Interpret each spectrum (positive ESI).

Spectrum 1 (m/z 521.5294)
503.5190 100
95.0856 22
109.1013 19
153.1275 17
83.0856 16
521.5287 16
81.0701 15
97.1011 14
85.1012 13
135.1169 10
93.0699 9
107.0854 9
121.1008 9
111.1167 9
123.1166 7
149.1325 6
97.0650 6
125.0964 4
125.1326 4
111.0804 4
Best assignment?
Ion formula probably C35H69O2+. Elutes at 10.4 min.
Peak assignments: m/z 521.5287 precursor | m/z 503.5190 C35H67O+ | m/z 153.1275 C10H17O+ | m/z 149.1325 C11H17+ | m/z 135.1169 C10H15+ | m/z 123.1166 C9H15+ | m/z 111.1167 C8H15+ | m/z 109.1013 C8H13+ | m/z 107.0854 C8H11+ | m/z 97.1011 C7H13+ | m/z 97.0650 C6H9O+ | m/z 95.0856 C7H11+ | m/z 93.0699 C7H9+ | m/z 85.1012 C6H13+ | m/z 83.0856 C6H11+ | m/z 81.0701 C6H9+

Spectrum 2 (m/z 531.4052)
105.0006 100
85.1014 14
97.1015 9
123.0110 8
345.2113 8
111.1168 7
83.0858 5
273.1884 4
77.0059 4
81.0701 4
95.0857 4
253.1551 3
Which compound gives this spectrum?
Ion C30H59O5S+, likely [M+H]+ of C30H58O5S; structure open. Likely class: Carboxylic acids and derivatives. Elutes at 10.5 min.
Structure candidates for C30H58O5S [M+H]+, most likely first: Didodecyl 3,3'-sulphinylbispropionate, CCCCCCCCCCCCOC(=O)CC[S+]([O-])CCC(=O)OCCCCCCCCCCCC, p=0.44 | CCCCCCCCCCCCOC(=O)CCSCCC(=O)OCCCCCCC(O)CCCCC, p=0.04 | CCCCCCCCCCCCOC(=O)CCSCC(O)C(=O)OCCCCCCCCCCCC, p=0.03 | CCCCCCCCCCCCOC(=O)CCSCCC(=O)OCCCCCCCCCCCCO (in silico), p=0.03 | something else, p=0.46
Peak assignments: m/z 273.1884 C15H29O2S+ | m/z 123.0110 C3H7O3S+ | m/z 111.1168 C8H15+ | m/z 105.0006 C3H5O2S+ | m/z 97.1015 C7H13+ | m/z 85.1014 C6H13+ | m/z 83.0858 C6H11+

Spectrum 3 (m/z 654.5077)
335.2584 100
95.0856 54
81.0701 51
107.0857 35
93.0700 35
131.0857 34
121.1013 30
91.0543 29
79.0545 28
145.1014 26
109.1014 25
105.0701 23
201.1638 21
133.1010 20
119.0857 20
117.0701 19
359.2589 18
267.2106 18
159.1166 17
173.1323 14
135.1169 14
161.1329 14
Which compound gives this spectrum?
[M+NH4]+ of DG 18:3_20:5, C41H64O5 (rule-based lipid annotation). Chain lengths come from the fragments; sn-positions and double-bond positions are open. Elutes at 10.6 min.
Peak assignments: m/z 359.2589 C23H35O3+ | m/z 335.2584 C21H35O3+ | m/z 267.2106 C20H27+ | m/z 201.1638 C15H21+ | m/z 173.1323 C13H17+ | m/z 161.1329 C12H17+ | m/z 159.1166 C12H15+ | m/z 145.1014 C11H13+ | m/z 135.1169 C10H15+ | m/z 133.1010 C10H13+ | m/z 131.0857 C10H11+ | m/z 119.0857 C9H11+ | m/z 117.0701 C9H9+ | m/z 109.1014 C8H13+ | m/z 107.0857 C8H11+ | m/z 105.0701 C8H9+ | m/z 95.0856 C7H11+ | m/z 93.0700 C7H9+ | m/z 91.0543 C7H7+ | m/z 81.0701 C6H9+ | m/z 79.0545 C6H7+

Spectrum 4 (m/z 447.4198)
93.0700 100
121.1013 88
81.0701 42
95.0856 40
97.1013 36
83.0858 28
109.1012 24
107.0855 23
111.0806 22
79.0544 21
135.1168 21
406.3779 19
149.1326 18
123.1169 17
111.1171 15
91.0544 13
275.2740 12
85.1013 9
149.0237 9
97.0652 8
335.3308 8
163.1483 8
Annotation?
Ion formula probably C30H55O2+. Elutes at 10.6 min.
Peak assignments: m/z 335.3308 C23H43O+ | m/z 275.2740 C20H35+ | m/z 163.1483 C12H19+ | m/z 149.1326 C11H17+ | m/z 135.1168 C10H15+ | m/z 123.1169 C9H15+ | m/z 111.1171 C8H15+ | m/z 111.0806 C7H11O+ | m/z 109.1012 C8H13+ | m/z 107.0855 C8H11+ | m/z 97.1013 C7H13+ | m/z 97.0652 C6H9O+ | m/z 95.0856 C7H11+ | m/z 93.0700 C7H9+ | m/z 91.0544 C7H7+ | m/z 85.1013 C6H13+ | m/z 83.0858 C6H11+ | m/z 81.0701 C6H9+ | m/z 79.0544 C6H7+

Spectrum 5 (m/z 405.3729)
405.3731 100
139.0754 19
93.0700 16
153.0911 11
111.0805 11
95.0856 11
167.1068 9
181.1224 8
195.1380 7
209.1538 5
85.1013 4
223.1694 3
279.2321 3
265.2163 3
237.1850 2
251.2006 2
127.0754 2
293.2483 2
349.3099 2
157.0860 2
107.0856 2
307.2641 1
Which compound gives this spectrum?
The ion is best explained as C27H49O2+. Elutes at 10.6 min.
Peak assignments: m/z 405.3731 precursor | m/z 349.3099 C23H41O2+ | m/z 307.2641 C20H35O2+ | m/z 293.2483 C19H33O2+ | m/z 279.2321 C18H31O2+ | m/z 265.2163 C17H29O2+ | m/z 251.2006 C16H27O2+ | m/z 237.1850 C15H25O2+ | m/z 223.1694 C14H23O2+ | m/z 209.1538 C13H21O2+ | m/z 195.1380 C12H19O2+ | m/z 181.1224 C11H17O2+ | m/z 167.1068 C10H15O2+ | m/z 153.0911 C9H13O2+ | m/z 139.0754 C8H11O2+ | m/z 127.0754 C7H11O2+ | m/z 111.0805 C7H11O+ | m/z 107.0856 C8H11+ | m/z 95.0856 C7H11+ | m/z 93.0700 C7H9+ | m/z 85.1013 C6H13+

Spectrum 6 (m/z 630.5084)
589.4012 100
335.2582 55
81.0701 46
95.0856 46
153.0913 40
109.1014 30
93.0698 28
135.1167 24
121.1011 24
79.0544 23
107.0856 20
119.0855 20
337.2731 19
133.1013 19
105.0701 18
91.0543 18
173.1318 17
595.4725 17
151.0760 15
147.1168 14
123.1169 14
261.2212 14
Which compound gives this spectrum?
DG 36:6, C39H64O5, [M+NH4]+; diacylglycerol by its class-specific fragments. Elutes at 10.7 min.
Peak assignments: m/z 595.4725 C39H63O4+ | m/z 337.2731 C21H37O3+ | m/z 335.2582 C21H35O3+ | m/z 261.2212 C18H29O+ | m/z 173.1318 C13H17+ | m/z 153.0913 C9H13O2+ | m/z 151.0760 C9H11O2+ | m/z 147.1168 C11H15+ | m/z 135.1167 C10H15+ | m/z 133.1013 C10H13+ | m/z 123.1169 C9H15+ | m/z 119.0855 C9H11+ | m/z 109.1014 C8H13+ | m/z 107.0856 C8H11+ | m/z 105.0701 C8H9+ | m/z 95.0856 C7H11+ | m/z 93.0698 C7H9+ | m/z 91.0543 C7H7+ | m/z 81.0701 C6H9+ | m/z 79.0544 C6H7+

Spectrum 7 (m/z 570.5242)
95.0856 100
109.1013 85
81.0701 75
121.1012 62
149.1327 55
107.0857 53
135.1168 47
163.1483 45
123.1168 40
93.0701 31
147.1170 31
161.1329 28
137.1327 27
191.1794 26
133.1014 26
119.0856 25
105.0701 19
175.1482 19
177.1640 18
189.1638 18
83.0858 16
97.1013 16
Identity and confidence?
Formula only (level 4): ion C38H68NO2+; adduct uncertain. Elutes at 10.7 min.
Peak assignments: m/z 191.1794 C14H23+ | m/z 189.1638 C14H21+ | m/z 177.1640 C13H21+ | m/z 175.1482 C13H19+ | m/z 163.1483 C12H19+ | m/z 161.1329 C12H17+ | m/z 149.1327 C11H17+ | m/z 147.1170 C11H15+ | m/z 137.1327 C10H17+ | m/z 135.1168 C10H15+ | m/z 133.1014 C10H13+ | m/z 123.1168 C9H15+ | m/z 119.0856 C9H11+ | m/z 109.1013 C8H13+ | m/z 107.0857 C8H11+ | m/z 105.0701 C8H9+ | m/z 97.1013 C7H13+ | m/z 95.0856 C7H11+ | m/z 93.0701 C7H9+ | m/z 83.0858 C6H11+ | m/z 81.0701 C6H9+

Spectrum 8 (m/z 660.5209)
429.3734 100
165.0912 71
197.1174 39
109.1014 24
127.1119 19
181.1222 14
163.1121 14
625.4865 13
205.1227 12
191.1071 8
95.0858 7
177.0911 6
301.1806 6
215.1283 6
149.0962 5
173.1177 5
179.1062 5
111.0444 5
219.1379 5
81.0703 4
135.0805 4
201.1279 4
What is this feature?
Ion formula probably C40H70NO6+. Likely class: Prenol lipids. Elutes at 10.8 min.
Structure candidates for C40H66O6 [M+NH4]+, most likely first: Cc1c(C)c2c(c(C)c1OCC(=O)CC(CCC(=O)C(C)C)C(=O)O)CCC(C)(CCCC(C)CCCC(C)CCCC(C)C)O2, p=0.44 | something else, p=0.56
Peak assignments: m/z 429.3734 C29H49O2+ | m/z 301.1806 C19H25O3+ | m/z 219.1379 C14H19O2+ | m/z 215.1283 C11H19O4+ | m/z 205.1227 C13H17O2+ | m/z 201.1279 C14H17O+ | m/z 197.1174 C11H17O3+ | m/z 191.1071 C12H15O2+ | m/z 181.1222 C11H17O2+ | m/z 179.1062 C11H15O2+ | m/z 177.0911 C11H13O2+ | m/z 173.1177 C9H17O3+ | m/z 165.0912 C10H13O2+ | m/z 163.1121 C11H15O+ | m/z 149.0962 C10H13O+ | m/z 135.0805 C9H11O+ | m/z 127.1119 C8H15O+ | m/z 111.0444 C6H7O2+ | m/z 109.1014 C8H13+ | m/z 95.0858 C7H11+ | m/z 81.0703 C6H9+

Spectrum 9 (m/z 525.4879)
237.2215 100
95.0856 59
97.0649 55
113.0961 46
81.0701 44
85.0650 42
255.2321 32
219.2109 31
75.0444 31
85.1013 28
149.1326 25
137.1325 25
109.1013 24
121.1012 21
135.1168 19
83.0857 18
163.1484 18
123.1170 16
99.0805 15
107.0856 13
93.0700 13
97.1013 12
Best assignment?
Ion formula probably C33H65O4+. Elutes at 10.9 min.
Peak assignments: m/z 255.2321 C16H31O2+ | m/z 237.2215 C16H29O+ | m/z 219.2109 C16H27+ | m/z 163.1484 C12H19+ | m/z 149.1326 C11H17+ | m/z 137.1325 C10H17+ | m/z 135.1168 C10H15+ | m/z 123.1170 C9H15+ | m/z 113.0961 C7H13O+ | m/z 109.1013 C8H13+ | m/z 107.0856 C8H11+ | m/z 99.0805 C6H11O+ | m/z 97.1013 C7H13+ | m/z 97.0649 C6H9O+ | m/z 95.0856 C7H11+ | m/z 93.0700 C7H9+ | m/z 85.1013 C6H13+ | m/z 85.0650 C5H9O+ | m/z 83.0857 C6H11+ | m/z 81.0701 C6H9+ | m/z 75.0444 C3H7O2+

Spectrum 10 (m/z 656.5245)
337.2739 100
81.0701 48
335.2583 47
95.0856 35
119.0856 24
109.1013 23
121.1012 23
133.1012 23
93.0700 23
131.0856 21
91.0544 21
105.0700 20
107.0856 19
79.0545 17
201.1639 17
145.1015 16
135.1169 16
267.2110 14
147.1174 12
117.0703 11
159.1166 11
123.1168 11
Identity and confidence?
[M+NH4]+ of C41H66O5. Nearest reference: DG 38:7; the fit is partial. Belongs to diacylglycerol. Elutes at 10.9 min.
Peak assignments: m/z 337.2739 C21H37O3+ | m/z 335.2583 C21H35O3+ | m/z 267.2110 C20H27+ | m/z 201.1639 C15H21+ | m/z 159.1166 C12H15+ | m/z 147.1174 C11H15+ | m/z 145.1015 C11H13+ | m/z 135.1169 C10H15+ | m/z 133.1012 C10H13+ | m/z 131.0856 C10H11+ | m/z 123.1168 C9H15+ | m/z 119.0856 C9H11+ | m/z 117.0703 C9H9+ | m/z 109.1013 C8H13+ | m/z 107.0856 C8H11+ | m/z 105.0700 C8H9+ | m/z 95.0856 C7H11+ | m/z 93.0700 C7H9+ | m/z 91.0544 C7H7+

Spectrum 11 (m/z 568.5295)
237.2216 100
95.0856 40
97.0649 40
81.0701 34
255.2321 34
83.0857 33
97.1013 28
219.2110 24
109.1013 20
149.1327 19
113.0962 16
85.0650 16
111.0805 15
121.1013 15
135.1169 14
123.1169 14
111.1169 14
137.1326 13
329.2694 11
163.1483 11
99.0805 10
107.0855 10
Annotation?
Ion formula probably C35H70NO4+. Elutes at 11.0 min.
Structure candidates for C35H66O4 [M+NH4]+, most likely first: 8-[(Z)-nonadec-9-enoyl]oxyhexadecanoic acid, CCCCCCCCCC=CCCCCCCCC(=O)OC(CCCCCCCC)CCCCCCC(=O)O, p=0.04 | 8-[(Z)-henicos-11-enoyl]oxytetradecanoic acid, CCCCCCCCCC=CCCCCCCCCCC(=O)OC(CCCCCC)CCCCCCC(=O)O, p=0.04 | 7-[(Z)-docos-13-enoyl]oxytridecanoic acid, CCCCCCCCC=CCCCCCCCCCCCC(=O)OC(CCCCCC)CCCCCC(=O)O, p=0.04 | 7-[(Z)-icos-11-enoyl]oxypentadecanoic acid, CCCCCCCCC=CCCCCCCCCCC(=O)OC(CCCCCCCC)CCCCCC(=O)O, p=0.04 | 7-[(Z)-pentadec-10-enoyl]oxyicosanoic acid, CCCCC=CCCCCCCCCC(=O)OC(CCCCCCCCCCCCC)CCCCCC(=O)O, p=0.03 | something else, p=0.81
Peak assignments: m/z 329.2694 C19H37O4+ | m/z 255.2321 C16H31O2+ | m/z 237.2216 C16H29O+ | m/z 219.2110 C16H27+ | m/z 163.1483 C12H19+ | m/z 149.1327 C11H17+ | m/z 137.1326 C10H17+ | m/z 135.1169 C10H15+ | m/z 123.1169 C9H15+ | m/z 113.0962 C7H13O+ | m/z 111.1169 C8H15+ | m/z 111.0805 C7H11O+ | m/z 109.1013 C8H13+ | m/z 107.0855 C8H11+ | m/z 99.0805 C6H11O+ | m/z 97.1013 C7H13+ | m/z 97.0649 C6H9O+ | m/z 95.0856 C7H11+ | m/z 85.0650 C5H9O+ | m/z 83.0857 C6H11+ | m/z 81.0701 C6H9+

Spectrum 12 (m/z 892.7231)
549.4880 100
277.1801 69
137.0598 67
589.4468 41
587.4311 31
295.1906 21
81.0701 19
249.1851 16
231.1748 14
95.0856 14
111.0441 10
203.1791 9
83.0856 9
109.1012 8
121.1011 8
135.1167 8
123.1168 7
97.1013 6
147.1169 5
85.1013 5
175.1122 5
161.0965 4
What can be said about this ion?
Ion C53H98NO9+, likely [M+NH4]+ of C53H94O9; structure open. Elutes at 11.0 min.
Peak assignments: m/z 589.4468 C36H61O6+ | m/z 549.4880 C35H65O4+ | m/z 295.1906 C17H27O4+ | m/z 277.1801 C17H25O3+ | m/z 249.1851 C16H25O2+ | m/z 231.1748 C16H23O+ | m/z 203.1791 C15H23+ | m/z 175.1122 C12H15O+ | m/z 161.0965 C11H13O+ | m/z 147.1169 C11H15+ | m/z 137.0598 C8H9O2+ | m/z 135.1167 C10H15+ | m/z 123.1168 C9H15+ | m/z 111.0441 C6H7O2+ | m/z 109.1012 C8H13+ | m/z 97.1013 C7H13+ | m/z 95.0856 C7H11+ | m/z 85.1013 C6H13+ | m/z 83.0856 C6H11+ | m/z 81.0701 C6H9+

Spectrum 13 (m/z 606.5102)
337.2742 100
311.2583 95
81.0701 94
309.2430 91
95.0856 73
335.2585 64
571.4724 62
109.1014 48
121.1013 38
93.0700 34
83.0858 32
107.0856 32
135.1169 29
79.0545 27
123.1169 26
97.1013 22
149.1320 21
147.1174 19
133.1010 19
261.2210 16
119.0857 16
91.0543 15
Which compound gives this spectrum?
Level 3: DG 34:4 | C37H64O5 | [M+NH4]+. Elutes at 11.1 min.
Peak assignments: m/z 571.4724 C37H63O4+ | m/z 337.2742 C21H37O3+ | m/z 335.2585 C21H35O3+ | m/z 311.2583 C19H35O3+ | m/z 309.2430 C19H33O3+ | m/z 261.2210 C18H29O+ | m/z 149.1320 C11H17+ | m/z 147.1174 C11H15+ | m/z 135.1169 C10H15+ | m/z 133.1010 C10H13+ | m/z 123.1169 C9H15+ | m/z 119.0857 C9H11+ | m/z 109.1014 C8H13+ | m/z 107.0856 C8H11+ | m/z 97.1013 C7H13+ | m/z 95.0856 C7H11+ | m/z 93.0700 C7H9+ | m/z 91.0543 C7H7+ | m/z 83.0858 C6H11+ | m/z 81.0701 C6H9+ | m/z 79.0545 C6H7+

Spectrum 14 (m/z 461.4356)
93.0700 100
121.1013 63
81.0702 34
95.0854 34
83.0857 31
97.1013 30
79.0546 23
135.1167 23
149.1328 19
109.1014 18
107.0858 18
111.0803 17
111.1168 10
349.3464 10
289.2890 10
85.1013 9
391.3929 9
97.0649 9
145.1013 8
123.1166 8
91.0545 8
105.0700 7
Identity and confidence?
The ion is C31H57O2+. Elutes at 11.1 min.
Peak assignments: m/z 391.3929 C27H51O+ | m/z 349.3464 C24H45O+ | m/z 289.2890 C21H37+ | m/z 149.1328 C11H17+ | m/z 145.1013 C11H13+ | m/z 135.1167 C10H15+ | m/z 123.1166 C9H15+ | m/z 111.1168 C8H15+ | m/z 111.0803 C7H11O+ | m/z 109.1014 C8H13+ | m/z 107.0858 C8H11+ | m/z 105.0700 C8H9+ | m/z 97.1013 C7H13+ | m/z 97.0649 C6H9O+ | m/z 95.0854 C7H11+ | m/z 93.0700 C7H9+ | m/z 91.0545 C7H7+ | m/z 85.1013 C6H13+ | m/z 83.0857 C6H11+ | m/z 81.0702 C6H9+ | m/z 79.0546 C6H7+

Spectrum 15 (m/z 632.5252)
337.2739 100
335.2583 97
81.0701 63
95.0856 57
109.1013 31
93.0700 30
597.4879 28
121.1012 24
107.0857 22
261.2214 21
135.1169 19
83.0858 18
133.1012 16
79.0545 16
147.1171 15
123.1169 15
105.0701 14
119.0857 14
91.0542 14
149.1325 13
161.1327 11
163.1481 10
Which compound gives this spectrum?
Lipid: DG 18:2_18:3 (C39H66O5, [M+NH4]+). Elutes at 11.1 min.
Peak assignments: m/z 597.4879 C39H65O4+ | m/z 337.2739 C21H37O3+ | m/z 335.2583 C21H35O3+ | m/z 261.2214 C18H29O+ | m/z 163.1481 C12H19+ | m/z 161.1327 C12H17+ | m/z 149.1325 C11H17+ | m/z 147.1171 C11H15+ | m/z 135.1169 C10H15+ | m/z 133.1012 C10H13+ | m/z 123.1169 C9H15+ | m/z 119.0857 C9H11+ | m/z 109.1013 C8H13+ | m/z 107.0857 C8H11+ | m/z 105.0701 C8H9+ | m/z 95.0856 C7H11+ | m/z 93.0700 C7H9+ | m/z 91.0542 C7H7+ | m/z 83.0858 C6H11+ | m/z 81.0701 C6H9+ | m/z 79.0545 C6H7+

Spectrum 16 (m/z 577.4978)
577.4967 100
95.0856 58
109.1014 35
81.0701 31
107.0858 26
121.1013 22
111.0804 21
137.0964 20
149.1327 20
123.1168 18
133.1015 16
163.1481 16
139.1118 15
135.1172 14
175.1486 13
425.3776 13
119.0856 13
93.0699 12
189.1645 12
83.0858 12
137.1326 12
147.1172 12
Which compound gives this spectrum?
Ion formula probably C40H65O2+. Elutes at 11.1 min.
Peak assignments: m/z 577.4967 precursor | m/z 425.3776 C30H49O+ | m/z 189.1645 C14H21+ | m/z 175.1486 C13H19+ | m/z 163.1481 C12H19+ | m/z 149.1327 C11H17+ | m/z 147.1172 C11H15+ | m/z 139.1118 C9H15O+ | m/z 137.1326 C10H17+ | m/z 137.0964 C9H13O+ | m/z 135.1172 C10H15+ | m/z 133.1015 C10H13+ | m/z 123.1168 C9H15+ | m/z 119.0856 C9H11+ | m/z 111.0804 C7H11O+ | m/z 109.1014 C8H13+ | m/z 107.0858 C8H11+ | m/z 95.0856 C7H11+ | m/z 93.0699 C7H9+ | m/z 83.0858 C6H11+ | m/z 81.0701 C6H9+

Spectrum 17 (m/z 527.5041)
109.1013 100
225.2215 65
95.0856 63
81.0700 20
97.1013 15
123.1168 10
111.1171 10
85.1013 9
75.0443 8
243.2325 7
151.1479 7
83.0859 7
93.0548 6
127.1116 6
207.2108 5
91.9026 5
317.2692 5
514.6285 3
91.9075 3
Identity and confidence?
The ion is C33H67O4+. Likely class: Glycerolipids. Elutes at 11.2 min.
Peak assignments: m/z 317.2692 C18H37O4+ | m/z 243.2325 C15H31O2+ | m/z 225.2215 C15H29O+ | m/z 207.2108 C15H27+ | m/z 151.1479 C11H19+ | m/z 127.1116 C8H15O+ | m/z 123.1168 C9H15+ | m/z 111.1171 C8H15+ | m/z 109.1013 C8H13+ | m/z 97.1013 C7H13+ | m/z 95.0856 C7H11+ | m/z 93.0548 C3H9O3+ | m/z 85.1013 C6H13+ | m/z 83.0859 C6H11+ | m/z 81.0700 C6H9+ | m/z 75.0443 C3H7O2+

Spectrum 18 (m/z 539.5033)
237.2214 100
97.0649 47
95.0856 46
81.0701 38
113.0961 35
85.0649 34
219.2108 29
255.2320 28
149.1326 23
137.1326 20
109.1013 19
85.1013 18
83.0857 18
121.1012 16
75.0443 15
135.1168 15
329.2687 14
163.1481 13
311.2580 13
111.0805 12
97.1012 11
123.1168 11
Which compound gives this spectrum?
The ion is C34H67O4+. Likely class: Glycerolipids. Elutes at 11.2 min.
Peak assignments: m/z 329.2687 C19H37O4+ | m/z 311.2580 C19H35O3+ | m/z 255.2320 C16H31O2+ | m/z 237.2214 C16H29O+ | m/z 219.2108 C16H27+ | m/z 163.1481 C12H19+ | m/z 149.1326 C11H17+ | m/z 137.1326 C10H17+ | m/z 135.1168 C10H15+ | m/z 123.1168 C9H15+ | m/z 113.0961 C7H13O+ | m/z 111.0805 C7H11O+ | m/z 109.1013 C8H13+ | m/z 97.1012 C7H13+ | m/z 97.0649 C6H9O+ | m/z 95.0856 C7H11+ | m/z 85.1013 C6H13+ | m/z 85.0649 C5H9O+ | m/z 83.0857 C6H11+ | m/z 81.0701 C6H9+ | m/z 75.0443 C3H7O2+

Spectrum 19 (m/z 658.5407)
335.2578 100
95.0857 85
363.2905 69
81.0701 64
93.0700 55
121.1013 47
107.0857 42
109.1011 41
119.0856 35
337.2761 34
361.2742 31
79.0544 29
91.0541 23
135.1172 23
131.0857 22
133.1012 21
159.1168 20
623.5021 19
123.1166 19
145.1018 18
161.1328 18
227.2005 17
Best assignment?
The ion is C41H72NO5+. Likely class: Glycerolipids. Elutes at 11.2 min.
Peak assignments: m/z 623.5021 C41H67O4+ | m/z 363.2905 C23H39O3+ | m/z 361.2742 C23H37O3+ | m/z 337.2761 C24H35N+• | m/z 335.2578 C21H35O3+ | m/z 227.2005 C14H27O2+ | m/z 161.1328 C12H17+ | m/z 159.1168 C12H15+ | m/z 145.1018 C11H13+ | m/z 135.1172 C10H15+ | m/z 133.1012 C10H13+ | m/z 131.0857 C10H11+ | m/z 123.1166 C9H15+ | m/z 119.0856 C9H11+ | m/z 109.1011 C8H13+ | m/z 107.0857 C8H11+ | m/z 95.0857 C7H11+ | m/z 93.0700 C7H9+ | m/z 91.0541 C7H7+ | m/z 81.0701 C6H9+ | m/z 79.0544 C6H7+

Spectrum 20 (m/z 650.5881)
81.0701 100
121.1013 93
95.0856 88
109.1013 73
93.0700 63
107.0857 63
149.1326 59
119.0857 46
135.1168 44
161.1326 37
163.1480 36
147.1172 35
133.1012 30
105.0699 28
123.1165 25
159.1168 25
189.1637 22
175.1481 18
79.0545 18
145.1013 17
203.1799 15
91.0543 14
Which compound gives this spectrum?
Ion formula probably C44H76NO2+. Elutes at 11.3 min.
Peak assignments: m/z 203.1799 C15H23+ | m/z 189.1637 C14H21+ | m/z 175.1481 C13H19+ | m/z 163.1480 C12H19+ | m/z 161.1326 C12H17+ | m/z 159.1168 C12H15+ | m/z 149.1326 C11H17+ | m/z 147.1172 C11H15+ | m/z 145.1013 C11H13+ | m/z 135.1168 C10H15+ | m/z 133.1012 C10H13+ | m/z 123.1165 C9H15+ | m/z 119.0857 C9H11+ | m/z 109.1013 C8H13+ | m/z 107.0857 C8H11+ | m/z 105.0699 C8H9+ | m/z 95.0856 C7H11+ | m/z 93.0700 C7H9+ | m/z 91.0543 C7H7+ | m/z 81.0701 C6H9+ | m/z 79.0545 C6H7+

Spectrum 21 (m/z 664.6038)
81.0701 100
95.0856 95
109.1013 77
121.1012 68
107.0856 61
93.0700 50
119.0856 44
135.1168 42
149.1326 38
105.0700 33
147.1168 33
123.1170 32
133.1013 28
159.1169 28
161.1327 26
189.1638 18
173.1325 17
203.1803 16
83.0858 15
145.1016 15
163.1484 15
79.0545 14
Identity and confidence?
Ion C45H78NO2+, likely [M+NH4]+ of C45H74O2; structure open. Likely class: Prenol lipids. Elutes at 11.5 min.
Structure candidates for C45H74O2 [M+NH4]+, most likely first: CC(C)=CCCC(C)=CCCC(C)=CCCC(C)C(=O)CCC(C)=CCCC(C)=CCCC(C)=CCCC(C)=CCCC(C)=CCO, p=0.05 | CC(=CCCC(C)=CCCC(C)=CCCC(C)=CCCC(C)=CCCC(C)=CCCC(C)=CCCC(C)=CCO)CC=CC(C)(C)O, p=0.04 | CC(C)=CCCC(C)=CCCC(C)=CCCC(C)=CCCC(C)=CCCC(C)=CCCC(C)=CCCC(C)=CCCC1(C)OC1CO, p=0.04 | CC(C)=CCCC(C)=CCCC(C)=CCCC(C)=CCCC(C)=CCCC1(C)OC1CCC(C)=CCCC(C)=CCCC(C)=CCO, p=0.04 | something else, p=0.83
Peak assignments: m/z 203.1803 C15H23+ | m/z 189.1638 C14H21+ | m/z 173.1325 C13H17+ | m/z 163.1484 C12H19+ | m/z 161.1327 C12H17+ | m/z 159.1169 C12H15+ | m/z 149.1326 C11H17+ | m/z 147.1168 C11H15+ | m/z 145.1016 C11H13+ | m/z 135.1168 C10H15+ | m/z 133.1013 C10H13+ | m/z 123.1170 C9H15+ | m/z 119.0856 C9H11+ | m/z 109.1013 C8H13+ | m/z 107.0856 C8H11+ | m/z 105.0700 C8H9+ | m/z 95.0856 C7H11+ | m/z 93.0700 C7H9+ | m/z 83.0858 C6H11+ | m/z 81.0701 C6H9+ | m/z 79.0545 C6H7+

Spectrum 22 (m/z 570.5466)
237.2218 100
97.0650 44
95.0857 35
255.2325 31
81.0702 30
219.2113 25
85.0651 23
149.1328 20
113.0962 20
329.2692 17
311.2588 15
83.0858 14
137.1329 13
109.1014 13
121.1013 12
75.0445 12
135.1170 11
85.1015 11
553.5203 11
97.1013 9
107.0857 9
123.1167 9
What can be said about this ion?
Ion formula probably C35H72NO4+. Elutes at 11.7 min.
Peak assignments: m/z 553.5203 C35H69O4+ | m/z 329.2692 C19H37O4+ | m/z 311.2588 C19H35O3+ | m/z 255.2325 C16H31O2+ | m/z 237.2218 C16H29O+ | m/z 219.2113 C16H27+ | m/z 149.1328 C11H17+ | m/z 137.1329 C10H17+ | m/z 135.1170 C10H15+ | m/z 123.1167 C9H15+ | m/z 113.0962 C7H13O+ | m/z 109.1014 C8H13+ | m/z 107.0857 C8H11+ | m/z 97.1013 C7H13+ | m/z 97.0650 C6H9O+ | m/z 95.0857 C7H11+ | m/z 85.1015 C6H13+ | m/z 85.0651 C5H9O+ | m/z 83.0858 C6H11+ | m/z 81.0702 C6H9+ | m/z 75.0445 C3H7O2+

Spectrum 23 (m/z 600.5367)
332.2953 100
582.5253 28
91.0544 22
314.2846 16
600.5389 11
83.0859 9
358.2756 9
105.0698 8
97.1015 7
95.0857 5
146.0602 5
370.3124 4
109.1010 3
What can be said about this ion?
Best formula C39H69NO3 as [M+H]+; not identified further. Elutes at 11.7 min.
Peak assignments: m/z 600.5389 precursor | m/z 582.5253 C39H68NO2+ | m/z 358.2756 C23H36NO2+ | m/z 332.2953 C22H38NO+ | m/z 314.2846 C22H36N+ | m/z 146.0602 C9H8NO+ | m/z 105.0698 C8H9+ | m/z 97.1015 C7H13+ | m/z 95.0857 C7H11+ | m/z 91.0544 C7H7+ | m/z 83.0859 C6H11+

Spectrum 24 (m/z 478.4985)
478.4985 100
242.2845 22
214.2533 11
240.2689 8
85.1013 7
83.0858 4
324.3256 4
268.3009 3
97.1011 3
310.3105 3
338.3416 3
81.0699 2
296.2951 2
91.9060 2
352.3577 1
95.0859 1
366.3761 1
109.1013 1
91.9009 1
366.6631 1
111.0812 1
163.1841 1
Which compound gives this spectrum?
The ion is C32H64NO+. Elutes at 12.8 min.
Structure candidates for C32H63NO [M+H]+, most likely first: N-tetradecyloctadec-9-enamide, CCCCCCCCC=CCCCCCCCC(=O)NCCCCCCCCCCCCCC, p=0.34 | N-[(Z)-hexadec-9-enyl]hexadecanamide, CCCCCCC=CCCCCCCCCNC(=O)CCCCCCCCCCCCCCC, p=0.13 | N-octadec-4-enyltetradecanamide, CCCCCCCCCCCCCC=CCCCNC(=O)CCCCCCCCCCCCC, p=0.07 | something else, p=0.46
Peak assignments: m/z 478.4985 precursor | m/z 352.3577 C23H46NO+ | m/z 338.3416 C22H44NO+ | m/z 324.3256 C21H42NO+ | m/z 310.3105 C20H40NO+ | m/z 296.2951 C19H38NO+ | m/z 268.3009 C18H38N+ | m/z 242.2845 C16H36N+ | m/z 240.2689 C16H34N+ | m/z 214.2533 C14H32N+ | m/z 111.0812 C7H11O+ | m/z 109.1013 C8H13+ | m/z 97.1011 C7H13+ | m/z 95.0859 C7H11+ | m/z 85.1013 C6H13+ | m/z 83.0858 C6H11+ | m/z 81.0699 C6H9+

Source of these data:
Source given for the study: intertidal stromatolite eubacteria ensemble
Instrument: Q Exactive
Preparation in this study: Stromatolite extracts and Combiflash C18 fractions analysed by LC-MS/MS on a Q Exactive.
This injection: setting: intertidal pool
Data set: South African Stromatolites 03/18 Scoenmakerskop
